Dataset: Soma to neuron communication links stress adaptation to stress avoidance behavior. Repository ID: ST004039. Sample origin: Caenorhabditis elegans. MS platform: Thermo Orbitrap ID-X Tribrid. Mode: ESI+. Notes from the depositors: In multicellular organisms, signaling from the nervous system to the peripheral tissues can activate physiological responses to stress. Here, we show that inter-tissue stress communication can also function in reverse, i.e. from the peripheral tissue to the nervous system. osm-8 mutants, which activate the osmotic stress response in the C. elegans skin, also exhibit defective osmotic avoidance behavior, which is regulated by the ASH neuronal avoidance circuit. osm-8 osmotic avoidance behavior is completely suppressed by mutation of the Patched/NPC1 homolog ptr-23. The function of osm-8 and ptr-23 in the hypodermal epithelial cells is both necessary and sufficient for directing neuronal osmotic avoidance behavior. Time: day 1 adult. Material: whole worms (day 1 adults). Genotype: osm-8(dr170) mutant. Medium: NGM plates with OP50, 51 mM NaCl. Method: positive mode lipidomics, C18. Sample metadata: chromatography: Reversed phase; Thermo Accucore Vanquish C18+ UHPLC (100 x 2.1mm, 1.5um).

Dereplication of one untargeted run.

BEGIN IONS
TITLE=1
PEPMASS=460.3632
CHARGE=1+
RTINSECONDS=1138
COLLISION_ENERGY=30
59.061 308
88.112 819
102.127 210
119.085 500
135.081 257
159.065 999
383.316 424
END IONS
Ion formula C25H50NO6+; adduct and structure open. Confidence 0.96.
Assigned peaks: m/z 159.065 C7H11O4+ | m/z 135.081 C9H11O+ | m/z 119.085 C9H11+

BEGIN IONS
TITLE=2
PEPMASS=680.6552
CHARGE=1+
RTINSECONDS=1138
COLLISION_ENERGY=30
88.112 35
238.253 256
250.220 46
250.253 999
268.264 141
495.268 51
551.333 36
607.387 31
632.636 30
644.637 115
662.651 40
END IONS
Ion C43H86NO4+, likely [M+H]+ of C43H85NO4; structure open. Confidence 0.99.
Assigned peaks: m/z 268.264 C17H34NO+ | m/z 250.253 C17H32N+ | m/z 238.253 C16H32N+

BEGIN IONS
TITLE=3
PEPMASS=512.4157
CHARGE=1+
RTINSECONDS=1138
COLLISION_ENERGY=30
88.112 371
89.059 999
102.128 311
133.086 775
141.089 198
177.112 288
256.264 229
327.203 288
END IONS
Ion formula C26H58NO8+; adduct and structure open. Confidence 0.99.
Assigned peaks: m/z 256.264 C16H34NO+ | m/z 177.112 C8H17O4+ | m/z 133.086 C6H13O3+ | m/z 89.059 C4H9O2+

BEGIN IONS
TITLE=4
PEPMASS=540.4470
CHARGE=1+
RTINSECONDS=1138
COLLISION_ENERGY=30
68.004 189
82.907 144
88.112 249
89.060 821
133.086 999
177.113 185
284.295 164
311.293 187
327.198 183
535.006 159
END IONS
Ion formula C28H62NO8+; adduct and structure open. Confidence 0.99.
Assigned peaks: m/z 284.295 C18H38NO+

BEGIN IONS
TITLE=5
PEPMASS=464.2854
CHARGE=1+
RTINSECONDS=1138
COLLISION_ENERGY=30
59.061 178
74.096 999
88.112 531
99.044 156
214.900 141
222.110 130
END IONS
Ion formula C22H42NO9+; adduct and structure open. This ion alone may not settle the call. Confidence 0.90.
Assigned peaks: m/z 99.044 C5H7O2+ | m/z 88.112 C5H14N+ | m/z 74.096 C4H12N+

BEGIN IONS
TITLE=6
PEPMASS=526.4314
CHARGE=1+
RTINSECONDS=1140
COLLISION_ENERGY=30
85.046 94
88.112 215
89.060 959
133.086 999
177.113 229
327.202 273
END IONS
Ion formula C27H60NO8+; adduct and structure open. Confidence 0.99.
Assigned peaks: m/z 327.202 C14H31O8+ (loss of C13H29N)

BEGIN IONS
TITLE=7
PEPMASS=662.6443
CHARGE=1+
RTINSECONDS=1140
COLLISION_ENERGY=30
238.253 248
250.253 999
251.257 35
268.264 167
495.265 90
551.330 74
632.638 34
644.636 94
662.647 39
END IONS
Ion C43H84NO3+, likely [M+H]+ of C43H83NO3; structure open. Class: Sphingolipids. Confidence 0.99.
Assigned peaks: m/z 662.647 C43H84NO3+ (precursor) | m/z 268.264 C17H34NO+ | m/z 250.253 C17H32N+ | m/z 238.253 C16H32N+

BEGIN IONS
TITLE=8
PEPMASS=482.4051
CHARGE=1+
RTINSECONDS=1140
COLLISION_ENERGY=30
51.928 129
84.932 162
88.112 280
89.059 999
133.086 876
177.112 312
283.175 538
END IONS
Ion formula C25H56NO7+; adduct and structure open. Class: Organooxygen compounds. Confidence 0.98.
Assigned peaks: m/z 283.175 C12H27O7+ (loss of C13H29N)

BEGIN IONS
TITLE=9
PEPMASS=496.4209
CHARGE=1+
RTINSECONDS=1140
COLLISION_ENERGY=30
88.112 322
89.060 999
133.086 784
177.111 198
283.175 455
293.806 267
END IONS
Ion formula C26H58NO7+; adduct and structure open. Confidence 0.92.
Assigned peaks: m/z 283.175 C12H27O7+

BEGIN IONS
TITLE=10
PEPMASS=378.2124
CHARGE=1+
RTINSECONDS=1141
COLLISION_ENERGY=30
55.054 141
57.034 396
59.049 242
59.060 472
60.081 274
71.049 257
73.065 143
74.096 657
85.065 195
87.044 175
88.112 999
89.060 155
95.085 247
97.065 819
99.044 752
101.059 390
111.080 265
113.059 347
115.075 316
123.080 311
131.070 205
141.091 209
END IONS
Ion formula C17H32NO8+; adduct and structure open. Confidence 0.96.
Assigned peaks: m/z 141.091 C8H13O2+ | m/z 131.070 C6H11O3+ | m/z 123.080 C8H11O+ | m/z 115.075 C6H11O2+ | m/z 113.059 C6H9O2+ | m/z 111.080 C7H11O+ | m/z 101.059 C5H9O2+ | m/z 99.044 C5H7O2+ | m/z 97.065 C6H9O+ | m/z 95.085 C7H11+ | m/z 89.060 C4H9O2+ | m/z 87.044 C4H7O2+ | m/z 85.065 C5H9O+ | m/z 73.065 C4H9O+ | m/z 71.049 C4H7O+ | m/z 59.049 C3H7O+ | m/z 57.034 C3H5O+ | m/z 55.054 C4H7+

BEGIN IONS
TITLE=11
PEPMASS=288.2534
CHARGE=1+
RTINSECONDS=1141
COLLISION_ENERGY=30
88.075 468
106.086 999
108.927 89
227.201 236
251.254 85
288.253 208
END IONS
Lauryl diethanolamide, CCCCCCCCCCCC(=O)N(CCO)CCO or a close isomer (C16H33NO3, [M+H]+). Confidence 0.99.
Assigned peaks: m/z 288.253 C16H34NO3+ (precursor) | m/z 227.201 C14H27O2+ (loss of C2H7NO) | m/z 106.086 C4H12NO2+ (loss of C12H22O) | m/z 88.075 C4H10NO+
Candidates for C16H33NO3 [M+H]+, with the chance of each: Lauryl diethanolamide, CCCCCCCCCCCC(=O)N(CCO)CCO (16%) | not listed (84%)

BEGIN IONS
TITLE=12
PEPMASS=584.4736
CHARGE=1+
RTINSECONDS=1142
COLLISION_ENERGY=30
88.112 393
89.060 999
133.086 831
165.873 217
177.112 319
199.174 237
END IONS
Ion formula C30H66NO9+; adduct and structure open. Confidence 0.97.
Assigned peaks: m/z 177.112 C8H17O4+ | m/z 133.086 C6H13O3+ | m/z 89.060 C4H9O2+
